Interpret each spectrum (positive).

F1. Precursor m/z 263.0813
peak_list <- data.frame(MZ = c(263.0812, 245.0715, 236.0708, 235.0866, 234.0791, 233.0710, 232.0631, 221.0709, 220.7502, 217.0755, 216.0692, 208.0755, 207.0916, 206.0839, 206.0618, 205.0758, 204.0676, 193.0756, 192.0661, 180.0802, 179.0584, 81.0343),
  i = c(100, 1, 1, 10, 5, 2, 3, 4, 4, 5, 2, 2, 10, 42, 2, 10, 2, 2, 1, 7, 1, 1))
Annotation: Fragments: 235.0866 C15H11N2O+, 207.0916 C14H11N2+, 205.0758 C14H9N2+, 180.0802 C13H10N+. The ion is C16H11N2O2+. (p = 1.00). RT 3.4 min.

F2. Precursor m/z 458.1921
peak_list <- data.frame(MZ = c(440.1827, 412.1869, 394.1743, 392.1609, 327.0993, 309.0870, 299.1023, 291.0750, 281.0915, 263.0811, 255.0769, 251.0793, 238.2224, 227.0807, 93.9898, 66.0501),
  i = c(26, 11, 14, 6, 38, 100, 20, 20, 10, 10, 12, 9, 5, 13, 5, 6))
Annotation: Fragments: 440.1827 C23H26N3O6+, 412.1869 C22H26N3O5+, 309.0870 C17H13N2O4+, 299.1023 C16H15N2O4+, 263.0811 C16H11N2O2+, 255.0769 C14H11N2O3+. Likely formula C23H27N3O7 ([M+H]+, ion C23H28N3O7+). (p = 0.96). RT 4.1 min.

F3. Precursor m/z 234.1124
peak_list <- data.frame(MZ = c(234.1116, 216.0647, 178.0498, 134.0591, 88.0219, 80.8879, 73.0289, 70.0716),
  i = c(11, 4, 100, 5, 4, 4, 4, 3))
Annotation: Fragment formulas: 178.0498 C9H8NO3+, 73.0289 C3H5O2+. Likely formula C13H15NO3 ([M+H]+, ion C13H16NO3+). (p = 0.90). RT 3.8 min.

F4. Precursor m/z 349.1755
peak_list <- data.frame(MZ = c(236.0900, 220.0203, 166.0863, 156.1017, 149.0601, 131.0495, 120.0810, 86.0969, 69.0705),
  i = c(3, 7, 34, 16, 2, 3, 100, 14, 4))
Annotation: Fragment formulas: 166.0863 C9H12NO2+, 120.0810 C8H10N+. Likely formula C18H24N2O5 ([M+H]+, ion C18H25N2O5+). Likely class: Carboxylic acids and derivatives. (p = 0.90). RT 3.9 min.

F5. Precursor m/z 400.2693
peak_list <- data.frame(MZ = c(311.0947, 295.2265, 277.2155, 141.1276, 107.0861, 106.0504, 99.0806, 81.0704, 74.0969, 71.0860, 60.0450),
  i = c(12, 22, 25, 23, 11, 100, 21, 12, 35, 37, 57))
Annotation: Assigned ions: 106.0504 C3H8NO3+, 74.0969 C4H12N+, 71.0860 C5H11+, 60.0450 C2H6NO+. Likely formula C21H37NO6 ([M+H]+, ion C21H38NO6+). (p = 0.95). RT 3.9 min.
Structure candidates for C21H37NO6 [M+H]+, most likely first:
  CCCCCC(=O)CCCC(=O)CCCCCCCC(=O)NC(CO)C(=O)O (in silico): 9%
  CCCCCCCCC(=O)C(=O)CCCCCCCC(=O)NC(CO)C(=O)O (in silico): 3%
  none of these: 88%

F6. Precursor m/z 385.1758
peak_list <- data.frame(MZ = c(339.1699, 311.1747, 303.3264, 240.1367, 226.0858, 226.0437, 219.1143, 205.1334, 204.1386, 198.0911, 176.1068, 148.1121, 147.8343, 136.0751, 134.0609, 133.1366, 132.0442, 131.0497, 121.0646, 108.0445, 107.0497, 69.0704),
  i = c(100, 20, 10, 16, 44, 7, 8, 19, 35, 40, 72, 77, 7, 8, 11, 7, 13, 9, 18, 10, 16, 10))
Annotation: Fragments: 339.1699 C20H23N2O3+, 176.1068 C11H14NO+, 148.1121 C10H14N+. Likely formula C21H24N2O5 ([M+H]+, ion C21H25N2O5+). (p = 0.92). RT 3.9 min.

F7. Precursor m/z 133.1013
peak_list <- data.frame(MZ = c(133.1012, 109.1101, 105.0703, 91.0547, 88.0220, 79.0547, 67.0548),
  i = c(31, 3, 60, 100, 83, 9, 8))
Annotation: The ion is C10H13+. (p = 1.00). RT 4.1 min.

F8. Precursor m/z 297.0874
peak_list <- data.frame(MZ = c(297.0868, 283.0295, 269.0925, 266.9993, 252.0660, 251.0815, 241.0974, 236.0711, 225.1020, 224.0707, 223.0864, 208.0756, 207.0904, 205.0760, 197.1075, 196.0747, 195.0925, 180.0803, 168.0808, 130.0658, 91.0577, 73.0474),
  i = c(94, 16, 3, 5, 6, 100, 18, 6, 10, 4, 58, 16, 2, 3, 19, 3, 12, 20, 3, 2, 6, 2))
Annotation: Fragments: 251.0815 C15H11N2O2+, 223.0864 C14H11N2O+, 197.1075 C13H13N2+, 180.0803 C13H10N+. The ion is C16H13N2O4+. (p = 0.97). RT 4.2 min.

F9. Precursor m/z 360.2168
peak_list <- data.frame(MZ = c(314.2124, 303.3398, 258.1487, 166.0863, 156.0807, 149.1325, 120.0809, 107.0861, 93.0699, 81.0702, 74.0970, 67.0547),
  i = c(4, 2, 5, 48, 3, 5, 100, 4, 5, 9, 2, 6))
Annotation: Main product ions: 166.0863 C9H12NO2+, 149.1325 C11H17+, 120.0809 C8H10N+, 93.0699 C7H9+, 81.0702 C6H9+, 67.0547 C5H7+. The ion is C21H30NO4+. (p = 1.00). RT 4.5 min.

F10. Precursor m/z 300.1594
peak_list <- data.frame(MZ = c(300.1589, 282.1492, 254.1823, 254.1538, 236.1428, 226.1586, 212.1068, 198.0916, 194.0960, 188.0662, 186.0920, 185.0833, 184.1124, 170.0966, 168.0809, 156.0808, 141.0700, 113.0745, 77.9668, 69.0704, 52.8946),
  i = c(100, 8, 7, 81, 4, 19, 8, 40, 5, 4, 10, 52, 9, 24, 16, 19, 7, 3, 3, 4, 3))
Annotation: Peaks explained: 254.1538 C17H20NO+, 198.0916 C13H12NO+, 170.0966 C12H12N+. The ion is C18H22NO3+. (p = 1.00). RT 4.2 min.

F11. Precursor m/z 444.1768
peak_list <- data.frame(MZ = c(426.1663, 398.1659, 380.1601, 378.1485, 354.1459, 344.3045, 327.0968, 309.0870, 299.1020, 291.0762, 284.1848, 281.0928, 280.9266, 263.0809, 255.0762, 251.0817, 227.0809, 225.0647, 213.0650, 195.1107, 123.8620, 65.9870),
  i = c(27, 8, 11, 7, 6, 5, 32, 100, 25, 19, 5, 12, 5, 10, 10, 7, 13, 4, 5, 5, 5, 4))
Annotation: Peaks explained: 426.1663 C22H24N3O6+, 380.1601 C21H22N3O4+, 309.0870 C17H13N2O4+, 281.0928 C16H13N2O3+, 255.0762 C14H11N2O3+, 227.0809 C13H11N2O2+. Likely formula C22H25N3O7 ([M+H]+, ion C22H26N3O7+). (p = 0.97). RT 3.9 min.

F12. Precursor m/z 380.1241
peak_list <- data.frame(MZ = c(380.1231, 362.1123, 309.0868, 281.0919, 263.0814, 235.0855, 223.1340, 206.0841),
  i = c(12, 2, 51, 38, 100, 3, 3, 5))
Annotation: Likely formula C20H17N3O5 ([M+H]+, ion C20H18N3O5+). (p = 0.99). RT 4.2 min.
Structure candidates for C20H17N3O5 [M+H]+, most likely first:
  CC(NC(=O)c1cc2c([nH]c3ccccc32)c(-c2ccc(CO)o2)n1)C(=O)O (in silico): 20%
  none of these: 80%

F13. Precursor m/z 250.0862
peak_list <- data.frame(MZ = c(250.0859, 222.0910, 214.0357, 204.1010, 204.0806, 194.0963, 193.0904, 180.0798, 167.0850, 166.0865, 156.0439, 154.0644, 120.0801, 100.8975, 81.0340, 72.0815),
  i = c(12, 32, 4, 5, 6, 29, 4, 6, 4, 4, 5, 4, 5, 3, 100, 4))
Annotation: Fragment formulas: 222.0910 C15H12NO+, 81.0340 C5H5O+. The ion is C16H12NO2+. (p = 1.00). RT 3.7 min.

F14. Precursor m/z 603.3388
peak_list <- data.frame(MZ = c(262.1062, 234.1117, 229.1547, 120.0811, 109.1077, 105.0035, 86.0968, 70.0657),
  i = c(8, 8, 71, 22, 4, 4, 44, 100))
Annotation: Fragments: 229.1547 C11H21N2O3+, 86.0968 C5H12N+, 70.0657 C4H8N+. The ion is C31H47N4O8+. (p = 0.98). RT 4.3 min.

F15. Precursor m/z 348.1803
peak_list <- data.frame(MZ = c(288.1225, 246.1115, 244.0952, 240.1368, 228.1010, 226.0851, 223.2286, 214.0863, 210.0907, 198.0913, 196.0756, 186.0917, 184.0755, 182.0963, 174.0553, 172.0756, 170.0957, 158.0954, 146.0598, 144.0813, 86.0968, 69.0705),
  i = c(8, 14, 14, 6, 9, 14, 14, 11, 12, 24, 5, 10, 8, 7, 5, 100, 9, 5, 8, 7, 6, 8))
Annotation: The ion is C19H26NO5+. (p = 0.99). RT 3.8 min.

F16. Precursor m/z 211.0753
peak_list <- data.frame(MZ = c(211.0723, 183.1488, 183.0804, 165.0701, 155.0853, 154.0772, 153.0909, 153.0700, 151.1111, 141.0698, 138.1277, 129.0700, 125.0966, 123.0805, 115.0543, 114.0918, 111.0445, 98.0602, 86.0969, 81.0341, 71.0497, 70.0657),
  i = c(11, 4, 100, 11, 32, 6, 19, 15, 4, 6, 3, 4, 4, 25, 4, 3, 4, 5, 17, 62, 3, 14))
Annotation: Main product ions: 183.0804 C13H11O+, 155.0853 C12H11+, 153.0700 C12H9+, 81.0341 C5H5O+. The ion is best explained as C14H11O2+. RT 3.6 min.

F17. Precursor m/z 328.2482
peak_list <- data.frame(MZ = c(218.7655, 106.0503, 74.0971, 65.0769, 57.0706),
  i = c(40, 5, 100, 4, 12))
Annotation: The ion is C18H34NO4+. (p = 0.93). RT 4.4 min.

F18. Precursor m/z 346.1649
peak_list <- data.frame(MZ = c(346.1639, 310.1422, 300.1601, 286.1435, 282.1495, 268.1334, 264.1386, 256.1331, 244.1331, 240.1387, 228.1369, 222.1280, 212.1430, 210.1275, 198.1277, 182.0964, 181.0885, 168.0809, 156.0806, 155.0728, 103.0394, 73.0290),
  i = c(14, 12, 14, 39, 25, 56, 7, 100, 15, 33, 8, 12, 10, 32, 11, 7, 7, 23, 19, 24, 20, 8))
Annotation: Main product ions: 286.1435 C17H20NO3+, 268.1334 C17H18NO2+, 256.1331 C16H18NO2+. Likely formula C19H23NO5 ([M+H]+, ion C19H24NO5+). (p = 0.91). RT 3.8 min.

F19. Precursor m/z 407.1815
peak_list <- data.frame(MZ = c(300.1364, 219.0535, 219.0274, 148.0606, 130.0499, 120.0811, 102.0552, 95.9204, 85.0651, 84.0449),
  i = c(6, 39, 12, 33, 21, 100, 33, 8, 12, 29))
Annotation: Fragment formulas: 148.0606 C5H10NO4+, 120.0811 C8H10N+. Likely formula C20H26N2O7 ([M+H]+, ion C20H27N2O7+). (p = 0.96). RT 4.1 min.
Structure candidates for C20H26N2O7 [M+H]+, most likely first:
  CC(C)CC(=O)C(=O)NC(Cc1ccccc1)C(=O)NC(CCC(=O)O)C(=O)O (in silico): 9%
  CC(C)CC(=O)C(=O)NC(CCC(=O)O)C(=O)NC(Cc1ccccc1)C(=O)O (in silico): 5%
  none of these: 86%

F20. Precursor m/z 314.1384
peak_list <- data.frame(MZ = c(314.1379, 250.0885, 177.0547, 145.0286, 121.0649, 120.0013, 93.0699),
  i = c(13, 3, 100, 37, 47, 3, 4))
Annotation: Main product ions: 177.0547 C10H9O3+, 145.0286 C9H5O2+, 121.0649 C8H9O+. The ion is C18H20NO4+. (p = 1.00). RT 3.4 min.

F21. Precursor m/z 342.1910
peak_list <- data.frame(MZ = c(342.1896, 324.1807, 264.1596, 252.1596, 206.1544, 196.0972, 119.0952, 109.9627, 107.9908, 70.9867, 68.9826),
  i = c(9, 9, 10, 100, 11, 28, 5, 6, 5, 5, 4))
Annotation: Main product ions: 252.1596 C14H22NO3+, 196.0972 C10H14NO3+. The ion is C17H28NO6+. (p = 1.00). RT 3.8 min.

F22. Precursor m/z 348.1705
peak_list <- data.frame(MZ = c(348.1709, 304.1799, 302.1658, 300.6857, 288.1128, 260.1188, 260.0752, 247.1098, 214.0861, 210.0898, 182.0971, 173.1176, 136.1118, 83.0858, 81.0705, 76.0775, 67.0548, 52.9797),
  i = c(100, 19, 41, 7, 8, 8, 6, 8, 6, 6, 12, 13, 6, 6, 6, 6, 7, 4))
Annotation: Fragment formulas: 302.1658 C20H20N3+, 288.1128 C18H14N3O+, 182.0971 C13H12N+. The ion is C21H22N3O2+. (p = 0.94). RT 4.1 min.
Structure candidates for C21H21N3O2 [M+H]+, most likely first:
  O=COCNc1n[nH]c2cccc(-c3ccc(C4=CCCCC4)cc3)c12: 10%
  O=C(O)CNc1n[nH]c2cccc(-c3ccc(C4=CCCCC4)cc3)c12: 3%
  none of these: 87%

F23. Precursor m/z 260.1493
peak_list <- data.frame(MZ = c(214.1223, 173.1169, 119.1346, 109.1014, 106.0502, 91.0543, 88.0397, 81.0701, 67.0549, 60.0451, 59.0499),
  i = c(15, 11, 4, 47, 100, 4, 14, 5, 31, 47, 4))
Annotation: Peaks explained: 109.1014 C8H13+, 106.0502 C3H8NO3+, 60.0451 C2H6NO+. Likely formula C12H21NO5 ([M+H]+, ion C12H22NO5+). (p = 0.98). RT 3.7 min.

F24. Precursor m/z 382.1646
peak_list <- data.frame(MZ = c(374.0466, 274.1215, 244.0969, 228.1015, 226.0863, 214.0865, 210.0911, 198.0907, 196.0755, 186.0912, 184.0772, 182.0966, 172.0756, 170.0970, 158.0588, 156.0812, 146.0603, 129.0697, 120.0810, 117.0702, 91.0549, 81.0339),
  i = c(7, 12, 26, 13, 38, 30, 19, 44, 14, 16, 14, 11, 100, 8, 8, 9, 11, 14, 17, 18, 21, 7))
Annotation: Assigned ions: 226.0863 C14H12NO2+, 198.0907 C13H12NO+, 172.0756 C11H10NO+. The ion is C22H24NO5+. (p = 0.95). RT 4.0 min.

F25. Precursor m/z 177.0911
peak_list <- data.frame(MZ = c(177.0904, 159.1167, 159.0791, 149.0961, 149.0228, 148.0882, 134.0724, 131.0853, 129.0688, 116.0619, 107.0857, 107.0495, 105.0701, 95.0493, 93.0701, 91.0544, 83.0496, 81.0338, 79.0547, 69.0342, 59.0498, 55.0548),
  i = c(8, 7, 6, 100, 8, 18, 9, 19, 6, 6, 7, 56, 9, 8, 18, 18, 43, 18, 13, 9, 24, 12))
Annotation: Peaks explained: 149.0961 C10H13O+, 107.0495 C7H7O+. The ion is C11H13O2+. Possibly formed in the source. (p = 0.99). RT 3.7 min.

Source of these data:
Listed for the study as a whole: Botrytis cinerea, Bacillus subtilis
Acquired on: Q Exactive HF
Preparation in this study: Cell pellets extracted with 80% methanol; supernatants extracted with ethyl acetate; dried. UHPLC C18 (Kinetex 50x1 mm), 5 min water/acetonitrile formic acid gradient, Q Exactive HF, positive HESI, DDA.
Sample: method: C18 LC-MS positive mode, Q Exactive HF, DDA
Title: Botrytis-Bacillus - Interaction
Accession: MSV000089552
